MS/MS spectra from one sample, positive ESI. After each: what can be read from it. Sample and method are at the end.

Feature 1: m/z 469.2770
70.0651 [14] [C4H8N+], 72.0807 [13] [C4H10N+], 84.0807 [9] [C5H10N+], 86.0963 [11] [C5H12N+], 95.0602 [6] [C5H7N2+], 110.0712 [100] [C5H8N3+], 120.0807 [5] [C8H10N+], 164.1183 [11] [C9H14N3+], 166.0609 [25] [C7H8N3O2+], 178.1335 [6] [C10H16N3+], 209.1394 [9] [C10H17N4O+], 220.1078 [16] [C11H14N3O2+], 223.1552 [9] [C11H19N4O+], 237.1342 [50] [C11H17N4O2+], 251.1495 [6], 350.2177 [22] [C17H28N5O3+], 370.2087 [6] [C16H28N5O5+], 469.2780 [19] [C21H37N6O6+ precursor]
-> Likely formula C21H36N6O6 ([M+H]+, ion C21H37N6O6+). Likely class: Polypeptides. Confidence 0.99. Eluted at 191 s.
Structure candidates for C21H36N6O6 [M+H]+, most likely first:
- CCC(C)C(NC(=O)C(Cc1cnc[nH]1)NC(=O)C(N)C(C)C)C(=O)NC(C(=O)O)C(C)O (in silico): 15%
- CC(C)CC(NC(=O)C(Cc1cnc[nH]1)NC(=O)C(N)C(C)C)C(=O)NC(C(=O)O)C(C)O (in silico): 5%
- none of these: 80%

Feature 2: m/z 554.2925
70.0651 [100] [C4H8N+], 72.0807 [9] [C4H10N+], 86.0963 [5] [C5H12N+], 110.0712 [11] [C5H8N3+], 116.0705 [7] [C5H10NO2+], 127.0865 [13] [C6H11N2O+], 141.1022 [15] [C7H13N2O+], 155.0814 [11] [C7H11N2O2+], 169.0969 [17] [C8H13N2O2+], 196.0603 [8] [C9H10NO4+], 226.1183 [5] [C10H16N3O3+], 230.1137 [5], 283.1397 [7], 394.2078 [7] [C18H28N5O5+], 398.2023 [6] [C17H28N5O6+], 422.2025 [19] [C19H28N5O6+], 439.2289 [16] [C19H31N6O6+], 554.2932 [19] [C24H40N7O8+ precursor]
-> Likely formula C24H39N7O8 ([M+H]+, ion C24H40N7O8+). Likely class: Polypeptides. Confidence 0.92. Eluted at 192 s.

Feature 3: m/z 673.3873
70.0651 [17] [C4H8N+], 72.0807 [24] [C4H10N+], 84.0443 [15] [C4H6NO+], 84.0807 [26] [C5H10N+], 86.0964 [29] [C5H12N+], 99.0552 [9] [C4H7N2O+], 102.0549 [28] [C4H8NO2+], 113.0708 [9] [C5H9N2O+], 129.1021 [16] [C6H13N2O+], 130.0863 [12] [C6H12NO2+], 141.0658 [17] [C6H9N2O2+], 147.1127 [12] [C6H15N2O2+], 158.0924 [23] [C6H12N3O2+], 169.0606 [21] [C7H9N2O3+], 186.0873 [32] [C7H12N3O3+], 256.0927 [10] [C10H14N3O5+], 315.1295 [22], 673.3875 [100] [C29H53N8O10+ precursor]
-> Likely formula C29H52N8O10 ([M+H]+, ion C29H53N8O10+). Likely class: Carboxylic acids and derivatives. Confidence 0.99. Eluted at 192 s.

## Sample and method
Source: Mus musculus
Instrument: Q Exactive
Material: cecum
Extract: 70% methanol
Data set: BAAT knockout mouse metabolome
